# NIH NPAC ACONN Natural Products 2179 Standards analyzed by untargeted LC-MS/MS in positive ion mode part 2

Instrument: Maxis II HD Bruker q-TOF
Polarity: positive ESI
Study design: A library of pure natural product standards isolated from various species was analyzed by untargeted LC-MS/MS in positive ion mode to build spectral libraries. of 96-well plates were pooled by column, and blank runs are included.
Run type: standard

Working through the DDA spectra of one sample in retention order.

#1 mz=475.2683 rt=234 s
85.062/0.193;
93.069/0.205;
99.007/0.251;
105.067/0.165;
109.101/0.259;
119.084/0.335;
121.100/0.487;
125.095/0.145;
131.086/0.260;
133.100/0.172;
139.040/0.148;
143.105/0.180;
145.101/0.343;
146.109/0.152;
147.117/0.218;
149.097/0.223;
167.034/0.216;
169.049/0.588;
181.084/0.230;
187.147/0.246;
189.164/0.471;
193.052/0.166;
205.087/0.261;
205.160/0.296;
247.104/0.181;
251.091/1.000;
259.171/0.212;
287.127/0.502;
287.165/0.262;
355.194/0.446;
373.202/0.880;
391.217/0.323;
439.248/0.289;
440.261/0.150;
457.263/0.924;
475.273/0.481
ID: The ion is C27H39O7+.

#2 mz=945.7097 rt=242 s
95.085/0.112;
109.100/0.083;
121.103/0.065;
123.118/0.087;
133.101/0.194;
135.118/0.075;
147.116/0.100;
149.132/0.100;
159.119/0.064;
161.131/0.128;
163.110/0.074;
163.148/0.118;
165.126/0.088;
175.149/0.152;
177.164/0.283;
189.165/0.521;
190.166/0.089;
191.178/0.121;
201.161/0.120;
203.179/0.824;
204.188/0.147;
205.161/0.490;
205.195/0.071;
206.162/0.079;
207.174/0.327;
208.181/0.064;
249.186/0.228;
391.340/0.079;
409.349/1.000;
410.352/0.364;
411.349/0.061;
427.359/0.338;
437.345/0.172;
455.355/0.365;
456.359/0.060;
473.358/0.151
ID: The ion is C60H97O8+. Class: Prenol lipids.
Ranked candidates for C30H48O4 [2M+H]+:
- Maslinic acid, CC1(C)CCC2(C(=O)O)CCC3(C)C(=CCC4C5(C)CC(O)C(O)C(C)(C)C5CCC43C)C2C1 0.30
- Corosolic acid, CC1CCC2(C(=O)O)CCC3(C)C(=CCC4C5(C)CC(O)C(O)C(C)(C)C5CCC43C)C2C1C 0.24
- none of these 0.46

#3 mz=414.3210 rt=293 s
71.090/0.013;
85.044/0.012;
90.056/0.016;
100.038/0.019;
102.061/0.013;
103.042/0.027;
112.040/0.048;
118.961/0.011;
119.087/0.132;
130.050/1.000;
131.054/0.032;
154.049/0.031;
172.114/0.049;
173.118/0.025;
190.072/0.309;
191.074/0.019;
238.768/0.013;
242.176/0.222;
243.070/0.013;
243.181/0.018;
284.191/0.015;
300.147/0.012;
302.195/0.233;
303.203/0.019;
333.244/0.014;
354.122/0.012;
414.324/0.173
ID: C23H44NO5+; most likely C23H43NO5 as [M+H]+. No structure assigned.

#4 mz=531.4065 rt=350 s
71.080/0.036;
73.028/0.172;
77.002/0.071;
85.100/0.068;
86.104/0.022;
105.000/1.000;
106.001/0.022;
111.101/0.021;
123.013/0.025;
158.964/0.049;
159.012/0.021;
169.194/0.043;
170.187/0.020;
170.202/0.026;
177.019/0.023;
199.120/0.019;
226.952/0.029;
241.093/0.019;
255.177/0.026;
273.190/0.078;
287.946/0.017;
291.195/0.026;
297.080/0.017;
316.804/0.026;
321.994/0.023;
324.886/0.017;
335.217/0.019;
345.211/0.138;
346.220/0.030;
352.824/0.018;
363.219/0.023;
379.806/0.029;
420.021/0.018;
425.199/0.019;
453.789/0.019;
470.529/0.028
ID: C30H59O5S+; most likely C30H58O5S as [M+H]+. No structure assigned. Class: Carboxylic acids and derivatives.
Ranked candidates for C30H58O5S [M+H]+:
- Didodecyl 3,3'-sulphinylbispropionate, CCCCCCCCCCCCOC(=O)CC[S+]([O-])CCC(=O)OCCCCCCCCCCCC 0.44
- CCCCCCCCCCCCOC(=O)CCSCCC(=O)OCCCCCCC(O)CCCCC 0.04
- CCCCCCCCCCCCOC(=O)CCSCC(O)C(=O)OCCCCCCCCCCCC 0.03
- CCCCCCCCCCCCOC(=O)CCSCCC(=O)OCCCCCCCCCCCCO (in silico) 0.03
- none of these 0.46
